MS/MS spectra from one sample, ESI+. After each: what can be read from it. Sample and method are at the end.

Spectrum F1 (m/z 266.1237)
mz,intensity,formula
69.0339,2,
86.0603,11,C4H8NO+
87.0443,9,
97.0286,5,C5H5O2+
98.0602,14,C5H8NO+
104.0707,7,C4H10NO2+
109.0286,1,C6H5O2+
116.0708,12,C5H10NO2+
127.0391,2,C6H7O3+
128.0708,3,C6H10NO2+
140.0709,1,C7H10NO2+
144.0657,2,C6H10NO3+
164.0708,3,C9H10NO2+
182.0815,13,C9H12NO3+ (loss of CH8O4)
194.0815,5,C10H12NO3+ (loss of H8O4)
212.0920,4,C10H14NO4+ (loss of 3 H2O)
230.1027,25,C10H16NO5+ (loss of 2 H2O)
248.1133,100,C10H18NO6+ (loss of H2O)
266.1238,19,C10H20NO7+ (precursor)
Level 3: related to the [M+H]+ ion of a known compound, O=CC(NCC(O)CO)C(O)C(O)C(O)CO, with +C (+12.0000 Da). Formula C10H19NO7, [M+H]+. The formula is firmer than the structure. Observed at 40 s.

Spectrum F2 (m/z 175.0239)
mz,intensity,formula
50.9491,2,
60.0562,6,
61.0289,3,
68.9975,36,C3HO2+
70.0654,9,
76.9443,2,
83.0130,5,C4H3O2+ (loss of C2H4O4)
87.0078,9,C3H3O3+ (loss of C3H4O3)
101.0235,6,C4H5O3+ (loss of C2H2O3)
111.0078,38,C5H3O3+ (loss of CH2O2 + H2O)
115.0027,10,C4H3O4+ (loss of C2H4O2)
116.0708,5,
129.0184,100,C5H5O4+ (loss of CH2O2)
130.0978,4,
132.9582,2,
133.9270,5,
139.0028,86,
151.9391,7,
157.0132,25,C6H5O5+ (loss of H2O)
158.0938,3,
Composition C6H7O6+; not identified further. May be an in-source fragment. Confidence 1.00. Observed at 53 s.

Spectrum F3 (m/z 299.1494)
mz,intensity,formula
55.0184,3,
55.0548,3,
57.0340,6,C3H5O+
61.0289,6,C2H5O2+
69.0339,77,C4H5O+
71.0495,4,C4H7O+
73.0288,2,
81.0337,3,
83.0494,27,C5H7O+
85.0287,20,C4H5O2+
87.0443,8,C4H7O2+
91.0394,1,
99.0441,3,
101.0595,1,
103.0391,8,C4H7O3+
105.0702,1,
107.0857,46,C8H11+
111.0442,24,C6H7O2+
119.0858,4,C9H11+
129.0548,45,C6H9O3+
135.0806,100,C9H11O+
147.0654,22,C6H11O4+
165.0759,14,C6H13O5+
Likely formula C15H22O6 ([M+H]+, ion C15H23O6+). Confidence 0.98. Observed at 620 s.
Possible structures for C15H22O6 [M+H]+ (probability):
  Cc1ccc(C2OCC(O)C(C(O)C(O)CO)O2)cc1C 14%
  Cc1ccc(C2OC(CO)C(O)C(C(O)CO)O2)cc1C 11%
  Cc1ccc(C2OCC(O)C(C(O)C(O)CO)O2)c(C)c1 5%
  none of these 70%

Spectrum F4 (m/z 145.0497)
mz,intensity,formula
55.0184,13,C3H3O+ (loss of C3H6O3)
57.0341,11,C3H5O+ (loss of C3H4O3)
61.0289,13,C2H5O2+ (loss of C4H4O2)
69.0339,51,C4H5O+ (loss of C2H4O3)
71.0132,1,
71.0495,6,C4H7O+ (loss of C2H2O3)
73.0288,3,
81.0338,11,C5H5O+ (loss of CH2O2 + H2O)
83.0130,2,
85.0286,100,C4H5O2+ (loss of C2H4O2)
87.0443,2,
97.0286,38,C5H5O2+ (loss of CH4O2)
99.0442,21,C5H7O2+ (loss of CH2O2)
109.0286,11,C6H5O2+ (loss of 2 H2O)
115.0392,1,
121.9662,2,
127.0391,16,C6H7O3+ (loss of H2O)
145.0497,8,C6H9O4+ (precursor)
Composition C6H9O4+; not identified further. Confidence 1.00. Observed at 38 s.

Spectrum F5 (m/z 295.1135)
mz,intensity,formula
81.0338,7,C5H5O+
85.0287,3,
87.0555,26,C3H7N2O+
96.0445,3,
97.0285,3,
108.0447,7,C6H6NO+
122.0603,3,
126.0553,4,
127.0387,3,
133.0610,13,C4H9N2O3+
134.0602,4,
145.0609,6,C5H9N2O3+
150.0553,7,C8H8NO2+
152.0706,3,
154.0501,4,
162.0550,3,
165.0659,8,C8H9N2O2+
166.0500,4,C8H8NO3+
167.0825,4,C8H11N2O2+
194.0450,24,C9H8NO4+
195.0765,4,
197.0921,7,C9H13N2O3+ (loss of CH6O5)
211.0716,100,C9H11N2O4+ (loss of CH8O4)
241.0821,7,C10H13N2O5+ (loss of 3 H2O)
259.0929,80,C10H15N2O6+ (loss of 2 H2O)
259.1376,3,
277.1037,13,C10H17N2O7+ (loss of H2O)
277.1470,7,
Likely formula C10H18N2O8 ([M+H]+, ion C10H19N2O8+). Confidence 0.99. Observed at 43 s.
Possible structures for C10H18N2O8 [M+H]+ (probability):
  Fructose-asparagine, NC(=O)CC(NCC(=O)C(O)C(O)C(O)CO)C(=O)O 31%
  NC(=O)CC(NCC1(O)OCC(O)C(O)C1O)C(=O)O 4%
  NC(=O)CC(NC(C=O)C(O)C(O)C(O)CO)C(=O)O (in silico) 4%
  none of these 61%

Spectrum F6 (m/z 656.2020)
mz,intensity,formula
185.0427,14,C6H10NaO5+
203.0530,24,C6H12NaO6+
289.3354,3,
296.0745,5,C11H15NNaO7+
314.0841,19,C11H17NNaO8+
365.1061,100,C12H22NaO11+
[M+Na]+ of C23H39NO19: Glycan 3'-Sialyllactose, CC(=O)NC1C(O)CC(OC2C(O)C(CO)OC(OC3C(CO)OC(O)C(O)C3O)C2O)(C(=O)O)OC1C(O)C(O)CO, or an isomer much like it. Confidence 0.96. Observed at 51 s.
Possible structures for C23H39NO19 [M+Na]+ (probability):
  Glycan 3'-Sialyllactose, CC(=O)NC1C(O)CC(OC2C(O)C(CO)OC(OC3C(CO)OC(O)C(O)C3O)C2O)(C(=O)O)OC1C(O)C(O)CO 5%
  CC(=O)NC1C(O)CC(OCC2OC(OC(C(O)CO)C(O)C(O)C=O)C(O)C(O)C2O)(C(=O)O)OC1C(O)C(O)CO 5%
  CC(=O)NC1C(O)CC(OC2C(CO)OC(OC3C(CO)OC(O)C(O)C3O)C(O)C2O)(C(=O)O)OC1C(O)C(O)CO 4%
  CC(=O)NC1C(O)CC(OC2C(O)C(CO)OC(OCC3OC(O)C(O)C(O)C3O)C2O)(C(=O)O)OC1C(O)C(O)CO 3%
  none of these 83%

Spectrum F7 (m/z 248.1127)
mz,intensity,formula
57.0704,3,C4H9+
60.0813,2,C3H10N+
69.0339,3,C4H5O+
70.0656,4,C4H8N+
85.0286,23,C4H5O2+
86.0602,24,C4H8NO+
87.0442,22,C4H7O2+
88.0761,3,C4H10NO+
96.0447,2,C5H6NO+
97.0286,13,C5H5O2+
98.0602,34,C5H8NO+
103.0390,3,C4H7O3+
104.0707,9,C4H10NO2+
106.0864,43,C4H12NO2+
109.0285,3,C6H5O2+
116.0708,16,C5H10NO2+
127.0391,4,C6H7O3+
128.0707,13,C6H10NO2+
140.0710,2,C7H10NO2+
144.0655,4,C6H10NO3+
152.0707,4,C8H10NO2+ (loss of C2H8O4)
164.0707,6,C9H10NO2+ (loss of CH8O4)
182.0815,23,C9H12NO3+ (loss of CH6O3)
189.0763,4,C8H13O5+ (loss of C2H5NO)
194.0817,9,C10H12NO3+ (loss of 3 H2O)
212.0921,7,C10H14NO4+ (loss of 2 H2O)
230.1027,37,C10H16NO5+ (loss of H2O)
248.1134,100,C10H18NO6+ (precursor)
Fragments are those of a acylcarnitine. Mass fits CAR 3:1;O2, C10H17NO6, as [M+H]+. Co-elutes with F1, which gives this ion as a fragment: possibly formed in the source. Observed at 38 s.

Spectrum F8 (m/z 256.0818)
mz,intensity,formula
69.0339,2,
81.0338,3,
84.0445,9,C4H6NO+
97.0286,100,C5H5O2+
109.0288,8,C6H5O2+
114.0552,8,C5H8NO2+
127.0391,8,C6H7O3+
130.0501,19,C5H8NO3+
142.0500,13,C6H8NO3+
154.0498,4,C7H8NO3+
164.0706,3,
167.0857,6,
180.0665,3,
182.0967,1,
192.0655,9,C10H10NO3+ (loss of CH2O2 + H2O)
196.0611,1,
208.0610,1,
210.0761,2,
215.0165,40,
226.0716,9,C10H12NO5+ (loss of CH2O)
238.0713,18,C11H12NO5+ (loss of H2O)
238.0939,1,
256.0819,13,C11H14NO6+ (precursor)
Composition C11H14NO6+; not identified further. Likely class: Carboxylic acids and derivatives. Confidence 0.99. Observed at 52 s.

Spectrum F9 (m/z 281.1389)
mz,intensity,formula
55.0548,2,
57.0341,10,C3H5O+
61.0290,10,C2H5O2+
69.0339,37,C4H5O+
73.0290,1,
81.0337,4,C5H5O+
83.0493,11,C5H7O+
85.0286,10,C4H5O2+
87.0444,2,
91.0391,8,C3H7O3+
91.0539,2,
99.0442,2,
107.0856,48,C8H11+
111.0441,11,C6H7O2+
119.0858,8,C9H11+
129.0545,10,C6H9O3+
135.0806,100,C9H11O+
147.0653,9,C6H11O4+
234.9533,2,
Composition C15H21O5+; not identified further. Confidence 1.00. Observed at 620 s.
Possible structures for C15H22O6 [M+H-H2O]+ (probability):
  Cc1ccc(C2OC(CO)C(O)C(C(O)CO)O2)cc1C 27%
  Cc1ccc(C2OCC(O)C(C(O)C(O)CO)O2)cc1C 9%
  Cc1ccc(C2OCC(O)C(C(O)C(O)CO)O2)c(C)c1 7%
  none of these 57%

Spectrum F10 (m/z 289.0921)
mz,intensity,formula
53.0392,2,
57.0340,2,
69.0339,6,C4H5O+
71.0496,3,
73.0292,2,
81.0338,10,C5H5O+
85.0287,14,C4H5O2+
97.0285,13,C5H5O2+
99.0441,14,C5H7O2+
107.0493,2,
109.0286,20,C6H5O2+
111.0440,4,
123.0447,3,
127.0391,100,C6H7O3+
138.1299,1,
145.0498,4,C6H9O4+
151.0391,2,
163.0394,3,
165.0547,2,
169.0500,1,
177.0551,2,
181.0503,3,
193.0492,2,
199.0610,4,C9H11O5+ (loss of C3H6O3)
223.0606,7,C11H11O5+ (loss of CH6O3)
253.0708,5,C12H13O6+ (loss of 2 H2O)
271.0829,3,
289.0912,2,C12H17O8+ (precursor)
Composition C12H17O8+; not identified further. Confidence 1.00. Observed at 46 s.

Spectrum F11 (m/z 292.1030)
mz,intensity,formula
84.0446,20,C4H6NO+
85.0286,2,
97.0286,7,C5H5O2+
126.0551,7,C6H8NO2+
127.0391,3,
130.0501,100,C5H8NO3+
142.0501,2,
172.0607,12,C7H10NO4+
192.0658,1,
196.0608,2,
208.0605,1,
226.0713,2,
238.0713,5,C11H12NO5+ (loss of 3 H2O)
256.0820,3,
274.0923,2,
292.1035,1,C11H18NO8+ (precursor)
Composition C11H18NO8+; not identified further. Confidence 0.96. Observed at 44 s.

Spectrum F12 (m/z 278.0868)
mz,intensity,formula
69.0339,12,C4H5O+
85.0287,14,C4H5O2+
88.0395,23,C3H6NO2+
97.0287,55,C5H5O2+
99.0442,8,C5H7O2+
100.0394,12,C4H6NO2+
112.0393,12,C5H6NO2+
116.0345,16,C4H6NO3+
122.0602,9,C7H8NO+
127.0393,31,C6H7O3+
128.0346,18,C5H6NO3+
128.0704,11,C6H10NO2+
134.0449,73,C4H8NO4+
143.0579,30,
146.0451,46,C5H8NO4+
154.0502,12,C7H8NO3+
161.0684,10,
166.0494,17,C8H8NO3+
194.0449,29,C9H8NO4+ (loss of CH8O4)
196.0603,8,C9H10NO4+ (loss of CH6O4)
200.0558,13,C8H10NO5+ (loss of C2H6O3)
212.0558,65,C9H10NO5+ (loss of CH6O3)
214.0715,11,C9H12NO5+ (loss of CH2O2 + H2O)
232.0826,17,C9H14NO6+ (loss of CH2O2)
242.1030,9,
260.0770,100,C10H14NO7+ (loss of H2O)
260.1129,22,
278.0876,61,C10H16NO8+ (precursor)
Composition C10H16NO8+; not identified further. Confidence 0.98. Observed at 43 s.

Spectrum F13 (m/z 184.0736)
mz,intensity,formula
60.0814,9,C3H10N+ protonated trimethylamine
71.0734,1,
86.0967,45,C5H12N+ (loss of H3PO4)
98.9843,1,H4O4P+ (loss of C5H11N)
104.1070,2,C5H14NO+ choline
125.0000,29,C2H6O4P+ (loss of C3H9N)
166.0504,2,
184.0737,100,C5H15NO4P+ (precursor)
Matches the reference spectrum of Phosphocholine. Formula C5H15NO4P, ion [M]+, structure C[N+](C)(C)CCOP(=O)(O)O. Observed at 43 s.

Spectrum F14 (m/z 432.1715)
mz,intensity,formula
69.0338,2,
85.0287,13,C4H5O2+
90.0552,100,
97.0286,6,C5H5O2+
127.0392,13,C6H7O3+
145.0498,9,C6H9O4+
The ion is best explained as C15H30NO13+. Observed at 42 s.

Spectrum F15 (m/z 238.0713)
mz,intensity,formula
70.0842,1,
81.0338,13,C5H5O+
84.0447,14,C4H6NO+
97.0286,15,C5H5O2+
108.0443,3,
109.0286,73,C6H5O2+
114.0551,6,C5H8NO2+
118.0648,2,
126.0552,6,C6H8NO2+
130.0499,6,C5H8NO3+
136.0760,4,
140.0347,2,
142.0498,11,C6H8NO3+ (loss of C5H4O2)
146.0598,3,
147.0443,5,C9H7O2+ (loss of C2H5NO3)
154.0500,42,C7H8NO3+ (loss of C4H4O2)
154.0977,2,
162.8710,2,
164.0708,42,C9H10NO2+ (loss of C2H2O3)
174.0551,3,
192.0657,96,C10H10NO3+ (loss of CH2O2)
193.8934,2,
210.0759,9,C10H12NO4+ (loss of CO)
220.0604,2,
238.0713,100,C11H12NO5+ (precursor)
Composition C11H12NO5+; not identified further. Confidence 1.00. Observed at 52 s.

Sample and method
Acquired on: Q Exactive
Run details: material: Ketchup; extract: methanol-water 1:1; method: reverse phase C18, positive ESI, Q Exactive
Title: Burger ingredients common human diet
